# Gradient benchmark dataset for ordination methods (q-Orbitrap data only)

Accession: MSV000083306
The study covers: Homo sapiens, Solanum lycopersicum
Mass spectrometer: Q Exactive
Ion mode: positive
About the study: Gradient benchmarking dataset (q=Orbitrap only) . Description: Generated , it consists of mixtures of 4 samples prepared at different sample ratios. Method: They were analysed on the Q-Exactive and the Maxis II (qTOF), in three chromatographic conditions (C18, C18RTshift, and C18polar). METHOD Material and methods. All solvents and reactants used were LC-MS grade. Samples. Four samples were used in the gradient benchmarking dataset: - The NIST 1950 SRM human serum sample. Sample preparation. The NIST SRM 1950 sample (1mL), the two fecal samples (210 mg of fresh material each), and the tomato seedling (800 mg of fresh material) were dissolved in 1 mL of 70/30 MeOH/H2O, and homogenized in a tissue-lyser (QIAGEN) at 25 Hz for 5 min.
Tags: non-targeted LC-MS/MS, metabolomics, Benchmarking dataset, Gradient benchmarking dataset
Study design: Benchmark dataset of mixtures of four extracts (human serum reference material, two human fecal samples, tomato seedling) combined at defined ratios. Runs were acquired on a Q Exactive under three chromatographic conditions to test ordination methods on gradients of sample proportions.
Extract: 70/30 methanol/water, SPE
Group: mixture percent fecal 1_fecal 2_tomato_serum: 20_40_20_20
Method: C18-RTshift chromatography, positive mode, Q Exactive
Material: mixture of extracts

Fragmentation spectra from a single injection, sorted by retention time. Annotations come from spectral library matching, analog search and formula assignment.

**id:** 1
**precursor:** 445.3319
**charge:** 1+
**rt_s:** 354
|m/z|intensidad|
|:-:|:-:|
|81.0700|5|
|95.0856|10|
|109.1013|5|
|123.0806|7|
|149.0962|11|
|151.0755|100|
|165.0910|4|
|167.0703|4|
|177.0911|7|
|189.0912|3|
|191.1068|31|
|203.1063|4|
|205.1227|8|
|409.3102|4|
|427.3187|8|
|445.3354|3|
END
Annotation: The ion is C28H45O4+. Class: Prenol lipids.
Peak formulas, by exact mass: 81.0700 C6H9+ | 95.0856 C7H11+ | 109.1013 C8H13+ | 123.0806 C8H11O+ | 149.0962 C10H13O+ | 151.0755 C9H11O2+ | 165.0910 C10H13O2+ | 167.0703 C9H11O3+ | 177.0911 C11H13O2+ | 191.1068 C12H15O2+ | 203.1063 C13H15O2+ | 205.1227 C13H17O2+ | 445.3354 C28H45O4+ precursor

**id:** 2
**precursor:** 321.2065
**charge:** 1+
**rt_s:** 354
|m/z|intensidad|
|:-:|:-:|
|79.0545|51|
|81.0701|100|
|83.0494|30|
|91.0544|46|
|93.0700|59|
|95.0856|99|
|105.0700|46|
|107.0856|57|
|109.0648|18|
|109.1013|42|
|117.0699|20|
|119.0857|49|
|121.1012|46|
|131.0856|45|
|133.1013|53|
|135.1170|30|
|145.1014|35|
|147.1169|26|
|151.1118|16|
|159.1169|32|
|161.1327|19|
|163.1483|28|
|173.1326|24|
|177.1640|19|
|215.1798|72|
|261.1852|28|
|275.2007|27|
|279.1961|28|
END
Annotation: The ion is C19H29O4+.
Peak formulas, by exact mass: 79.0545 C6H7+ | 81.0701 C6H9+ | 83.0494 C5H7O+ | 91.0544 C7H7+ | 93.0700 C7H9+ | 95.0856 C7H11+ | 105.0700 C8H9+ | 107.0856 C8H11+ | 109.0648 C7H9O+ | 109.1013 C8H13+ | 117.0699 C9H9+ | 119.0857 C9H11+ | 131.0856 C10H11+ loss of C9H18O4 | 145.1014 C11H13+ loss of C8H16O4 | 147.1169 C11H15+ loss of C8H14O4 | 151.1118 C10H15O+ loss of C9H14O3 | 159.1169 C12H15+ loss of C7H14O4 | 161.1327 C12H17+ loss of C7H12O4 | 163.1483 C12H19+ loss of C7H10O4 | 173.1326 C13H17+ loss of C6H12O4 | 177.1640 C13H21+ loss of C6H8O4 | 215.1798 C16H23+ loss of C3H6O4 | 261.1852 C17H25O2+ loss of C2H4O2 | 275.2007 C18H27O2+ loss of CH2O2 | 279.1961 C17H27O3+ loss of C2H2O

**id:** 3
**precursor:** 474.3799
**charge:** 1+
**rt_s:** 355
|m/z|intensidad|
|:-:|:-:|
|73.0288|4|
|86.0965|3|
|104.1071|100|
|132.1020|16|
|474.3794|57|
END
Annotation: Best ion formula, uncertain: C26H52NO6+.
Peak formulas, by exact mass: 73.0288 C3H5O2+ | 104.1071 C5H14NO+ | 132.1020 C6H14NO2+ | 474.3794 C26H52NO6+ precursor

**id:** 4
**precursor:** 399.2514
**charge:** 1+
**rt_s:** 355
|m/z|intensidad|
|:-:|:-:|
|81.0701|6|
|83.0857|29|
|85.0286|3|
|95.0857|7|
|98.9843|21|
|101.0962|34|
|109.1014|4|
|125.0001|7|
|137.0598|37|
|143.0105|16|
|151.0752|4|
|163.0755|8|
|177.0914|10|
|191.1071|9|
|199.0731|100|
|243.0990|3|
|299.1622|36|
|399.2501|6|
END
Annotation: [M+H]+ of C18H39O7P. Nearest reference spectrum Tri(butoxyethyl)phosphate, CCCCOCCOP(=O)(OCCOCCCC)OCCOCCCC; the fit is partial, so an isomer is as likely.
Peak formulas, by exact mass: 83.0857 C6H11+ | 98.9843 H4O4P+ | 101.0962 C6H13O+ | 125.0001 C2H6O4P+ | 143.0105 C2H8O5P+ | 199.0731 C6H16O5P+ | 243.0990 C8H20O6P+ loss of C10H20O | 299.1622 C12H28O6P+ loss of C6H12O | 399.2501 C18H40O7P+ precursor

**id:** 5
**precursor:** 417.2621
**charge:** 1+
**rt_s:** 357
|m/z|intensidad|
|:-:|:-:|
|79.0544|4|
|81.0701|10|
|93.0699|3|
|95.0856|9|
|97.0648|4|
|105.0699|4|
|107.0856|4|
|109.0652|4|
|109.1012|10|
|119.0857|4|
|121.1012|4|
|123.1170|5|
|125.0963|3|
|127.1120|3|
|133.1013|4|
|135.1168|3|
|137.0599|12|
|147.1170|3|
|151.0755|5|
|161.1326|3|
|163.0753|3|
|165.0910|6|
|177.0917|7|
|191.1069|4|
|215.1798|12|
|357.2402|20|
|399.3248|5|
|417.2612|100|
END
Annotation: C23H38NaO5+; most likely C23H38O5 as [M+Na]+. No structure assigned.
Peak formulas, by exact mass: 79.0544 C6H7+ | 81.0701 C6H9+ | 93.0699 C7H9+ | 95.0856 C7H11+ | 97.0648 C6H9O+ | 105.0699 C8H9+ | 107.0856 C8H11+ | 109.0652 C7H9O+ | 109.1012 C8H13+ | 119.0857 C9H11+ | 123.1170 C9H15+ | 125.0963 C8H13O+ | 127.1120 C8H15O+ | 137.0599 C8H9O2+ | 147.1170 C11H15+ | 151.0755 C9H11O2+ | 161.1326 C12H17+ | 163.0753 C10H11O2+ | 165.0910 C10H13O2+ | 177.0917 C11H13O2+ | 191.1069 C12H15O2+ | 215.1798 C16H23+ | 357.2402 C21H34NaO3+ loss of C2H4O2 | 417.2612 C23H38NaO5+ precursor

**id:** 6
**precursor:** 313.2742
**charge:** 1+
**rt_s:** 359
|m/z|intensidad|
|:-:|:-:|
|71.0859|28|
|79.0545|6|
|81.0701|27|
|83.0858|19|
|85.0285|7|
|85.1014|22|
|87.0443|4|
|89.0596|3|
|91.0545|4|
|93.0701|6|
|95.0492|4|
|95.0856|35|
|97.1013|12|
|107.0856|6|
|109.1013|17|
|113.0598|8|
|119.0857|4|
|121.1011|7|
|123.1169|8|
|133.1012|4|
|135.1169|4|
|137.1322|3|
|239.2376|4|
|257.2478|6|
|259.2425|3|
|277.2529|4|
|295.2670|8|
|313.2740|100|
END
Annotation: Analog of FA 18:2;O; mass difference +16.0313, +CH4. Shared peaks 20, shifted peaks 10. So [M+H]+ of C19H36O3. The formula is firmer than the structure.
Peak formulas, by exact mass: 71.0859 C5H11+ | 79.0545 C6H7+ | 81.0701 C6H9+ | 83.0858 C6H11+ | 85.1014 C6H13+ | 91.0545 C7H7+ | 93.0701 C7H9+ | 95.0856 C7H11+ | 97.1013 C7H13+ | 107.0856 C8H11+ | 109.1013 C8H13+ | 119.0857 C9H11+ loss of C10H26O3 | 123.1169 C9H15+ loss of C10H22O3 | 137.1322 C10H17+ loss of C9H20O3 | 259.2425 C19H31+ loss of 3 H2O | 277.2529 C19H33O+ loss of 2 H2O | 313.2740 C19H37O3+ precursor

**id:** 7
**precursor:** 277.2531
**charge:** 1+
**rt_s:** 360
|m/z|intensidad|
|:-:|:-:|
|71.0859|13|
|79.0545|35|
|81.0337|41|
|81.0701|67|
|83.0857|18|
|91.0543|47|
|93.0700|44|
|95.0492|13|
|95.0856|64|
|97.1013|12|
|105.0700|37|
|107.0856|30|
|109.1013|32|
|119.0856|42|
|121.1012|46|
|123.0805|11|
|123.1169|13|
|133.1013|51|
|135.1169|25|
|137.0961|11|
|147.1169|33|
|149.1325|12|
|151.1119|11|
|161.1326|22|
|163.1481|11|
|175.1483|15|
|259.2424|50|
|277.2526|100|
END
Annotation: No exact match. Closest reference: FA 18:1 ([M+H-H2O]+ 265.2526), shifted by +12.0000 (+C). (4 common, 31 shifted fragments) Ion formula C19H33O+. Treat the relationship as a lead only.
Peak formulas, by exact mass: 71.0859 C5H11+ | 79.0545 C6H7+ loss of C13H26O | 81.0701 C6H9+ loss of C13H24O | 83.0857 C6H11+ loss of C13H22O | 91.0543 C7H7+ loss of C12H26O | 93.0700 C7H9+ loss of C12H24O | 95.0856 C7H11+ loss of C12H22O | 97.1013 C7H13+ loss of C12H20O | 105.0700 C8H9+ loss of C11H24O | 107.0856 C8H11+ loss of C11H22O | 109.1013 C8H13+ loss of C11H20O | 119.0856 C9H11+ loss of C10H22O | 123.0805 C8H11O+ loss of C11H22 | 123.1169 C9H15+ loss of C10H18O | 137.0961 C9H13O+ loss of C10H20 | 147.1169 C11H15+ loss of C8H18O | 149.1325 C11H17+ loss of C8H16O | 151.1119 C10H15O+ loss of C9H18 | 161.1326 C12H17+ loss of C7H16O | 163.1481 C12H19+ loss of C7H14O | 175.1483 C13H19+ loss of C6H14O | 259.2424 C19H31+ loss of H2O | 277.2526 C19H33O+ precursor

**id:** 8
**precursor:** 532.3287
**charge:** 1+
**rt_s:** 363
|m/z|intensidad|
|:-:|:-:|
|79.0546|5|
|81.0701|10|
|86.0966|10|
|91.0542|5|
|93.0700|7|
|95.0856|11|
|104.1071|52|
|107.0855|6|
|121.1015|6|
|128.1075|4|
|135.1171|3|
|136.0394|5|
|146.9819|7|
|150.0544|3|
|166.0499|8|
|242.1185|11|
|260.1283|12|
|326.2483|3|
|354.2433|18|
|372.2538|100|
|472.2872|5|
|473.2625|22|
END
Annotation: The ion is C30H46NO7+.
Peak formulas, by exact mass: 79.0546 C6H7+ | 81.0701 C6H9+ | 86.0966 C5H12N+ | 91.0542 C7H7+ | 93.0700 C7H9+ | 95.0856 C7H11+ | 104.1071 C5H14NO+ | 107.0855 C8H11+ | 136.0394 C7H6NO2+ | 166.0499 C8H8NO3+ | 242.1185 C15H16NO2+ | 260.1283 C15H18NO3+ | 354.2433 C23H32NO2+ loss of C7H14O5 | 372.2538 C23H34NO3+ loss of C7H12O4

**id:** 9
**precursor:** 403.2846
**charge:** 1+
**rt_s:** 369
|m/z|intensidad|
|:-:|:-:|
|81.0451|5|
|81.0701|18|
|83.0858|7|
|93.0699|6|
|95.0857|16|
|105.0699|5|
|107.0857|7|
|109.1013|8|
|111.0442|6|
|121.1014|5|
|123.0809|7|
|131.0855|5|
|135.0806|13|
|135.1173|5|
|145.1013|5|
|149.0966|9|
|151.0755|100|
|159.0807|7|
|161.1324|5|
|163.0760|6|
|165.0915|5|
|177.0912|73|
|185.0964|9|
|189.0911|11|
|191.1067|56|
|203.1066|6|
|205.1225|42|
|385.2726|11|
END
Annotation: The ion is C25H39O4+.
Peak formulas, by exact mass: 81.0701 C6H9+ | 83.0858 C6H11+ | 93.0699 C7H9+ | 95.0857 C7H11+ | 105.0699 C8H9+ | 107.0857 C8H11+ | 109.1013 C8H13+ | 111.0442 C6H7O2+ | 123.0809 C8H11O+ | 131.0855 C10H11+ | 135.0806 C9H11O+ | 145.1013 C11H13+ | 149.0966 C10H13O+ | 151.0755 C9H11O2+ | 159.0807 C11H11O+ | 161.1324 C12H17+ | 163.0760 C10H11O2+ | 165.0915 C10H13O2+ | 177.0912 C11H13O2+ | 185.0964 C13H13O+ | 189.0911 C12H13O2+ | 191.1067 C12H15O2+ | 203.1066 C13H15O2+ | 205.1225 C13H17O2+ loss of C12H22O2

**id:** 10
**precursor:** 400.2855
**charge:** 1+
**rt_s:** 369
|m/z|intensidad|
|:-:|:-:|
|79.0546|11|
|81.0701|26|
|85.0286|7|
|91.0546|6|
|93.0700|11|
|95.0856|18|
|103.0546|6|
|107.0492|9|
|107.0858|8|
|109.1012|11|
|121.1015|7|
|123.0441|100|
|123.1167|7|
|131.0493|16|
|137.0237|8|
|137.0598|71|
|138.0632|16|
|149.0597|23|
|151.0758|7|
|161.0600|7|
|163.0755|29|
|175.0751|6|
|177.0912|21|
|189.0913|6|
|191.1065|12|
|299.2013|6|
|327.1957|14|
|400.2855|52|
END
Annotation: The ion is C25H38NO3+.
Peak formulas, by exact mass: 79.0546 C6H7+ | 81.0701 C6H9+ | 85.0286 C4H5O2+ | 91.0546 C7H7+ | 93.0700 C7H9+ | 95.0856 C7H11+ | 103.0546 C8H7+ | 107.0492 C7H7O+ | 107.0858 C8H11+ | 109.1012 C8H13+ | 123.0441 C7H7O2+ | 123.1167 C9H15+ | 131.0493 C9H7O+ | 137.0237 C7H5O3+ | 137.0598 C8H9O2+ | 149.0597 C9H9O2+ | 151.0758 C9H11O2+ | 161.0600 C10H9O2+ | 163.0755 C10H11O2+ | 175.0751 C11H11O2+ | 177.0912 C11H13O2+ | 189.0913 C12H13O2+ | 191.1065 C12H15O2+ | 299.2013 C20H27O2+ loss of C5H11NO | 327.1957 C21H27O3+ loss of C4H11N | 400.2855 C25H38NO3+ precursor

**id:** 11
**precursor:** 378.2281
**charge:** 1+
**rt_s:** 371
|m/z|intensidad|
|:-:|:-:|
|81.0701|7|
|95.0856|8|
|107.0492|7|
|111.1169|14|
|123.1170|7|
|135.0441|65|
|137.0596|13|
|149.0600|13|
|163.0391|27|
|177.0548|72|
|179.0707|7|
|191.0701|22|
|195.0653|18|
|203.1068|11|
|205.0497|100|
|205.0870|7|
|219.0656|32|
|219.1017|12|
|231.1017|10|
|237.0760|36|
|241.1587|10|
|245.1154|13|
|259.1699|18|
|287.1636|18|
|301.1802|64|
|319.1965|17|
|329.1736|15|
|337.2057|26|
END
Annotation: C21H32NO5+; most likely C21H28O5 as [M+NH4]+. No structure assigned.
Peak formulas, by exact mass: 81.0701 C6H9+ | 95.0856 C7H11+ | 107.0492 C7H7O+ | 111.1169 C8H15+ | 123.1170 C9H15+ | 135.0441 C8H7O2+ | 137.0596 C8H9O2+ | 149.0600 C9H9O2+ | 163.0391 C9H7O3+ | 177.0548 C10H9O3+ | 179.0707 C10H11O3+ loss of C11H21NO2 | 191.0701 C11H11O3+ loss of C10H21NO2 | 195.0653 C10H11O4+ loss of C11H21NO | 203.1068 C13H15O2+ loss of C8H17NO3 | 205.0497 C11H9O4+ loss of C10H23NO | 205.0870 C12H13O3+ loss of C9H19NO2 | 219.0656 C12H11O4+ loss of C9H21NO | 219.1017 C13H15O3+ loss of C8H17NO2 | 231.1017 C14H15O3+ loss of C7H17NO2 | 237.0760 C12H13O5+ loss of C9H19N | 241.1587 C17H21O+ loss of C4H11NO4 | 259.1699 C17H23O2+ loss of C4H9NO3 | 287.1636 C18H23O3+ loss of C3H9NO2 | 301.1802 C19H25O3+ loss of C2H7NO2

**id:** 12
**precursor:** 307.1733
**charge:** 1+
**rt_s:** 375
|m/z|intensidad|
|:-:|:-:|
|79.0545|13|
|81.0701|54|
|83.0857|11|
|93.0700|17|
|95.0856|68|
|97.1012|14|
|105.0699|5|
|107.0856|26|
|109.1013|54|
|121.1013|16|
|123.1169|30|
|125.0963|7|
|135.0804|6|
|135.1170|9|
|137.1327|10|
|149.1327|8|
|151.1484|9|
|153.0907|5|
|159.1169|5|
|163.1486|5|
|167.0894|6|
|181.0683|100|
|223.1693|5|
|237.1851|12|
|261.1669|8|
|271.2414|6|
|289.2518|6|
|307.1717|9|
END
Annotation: The ion is C18H27O2S+.
Peak formulas, by exact mass: 79.0545 C6H7+ | 81.0701 C6H9+ | 83.0857 C6H11+ | 93.0700 C7H9+ | 95.0856 C7H11+ | 97.1012 C7H13+ | 105.0699 C8H9+ | 107.0856 C8H11+ | 109.1013 C8H13+ loss of C10H14O2S | 123.1169 C9H15+ loss of C9H12O2S | 125.0963 C8H13O+ loss of C10H14OS | 135.0804 C9H11O+ loss of C9H16OS | 137.1327 C10H17+ loss of C8H10O2S | 149.1327 C11H17+ loss of C7H10O2S | 151.1484 C11H19+ loss of C7H8O2S | 153.0907 C9H13O2+ loss of C9H14S | 159.1169 C12H15+ loss of C6H12O2S | 163.1486 C12H19+ loss of C6H8O2S | 167.0894 C10H15S+ loss of C8H12O2 | 181.0683 C10H13OS+ loss of C8H14O | 223.1693 C14H23O2+ loss of C4H4S | 237.1851 C15H25O2+ loss of C3H2S | 261.1669 C17H25S+ loss of CH2O2 | 307.1717 C18H27O2S+ precursor
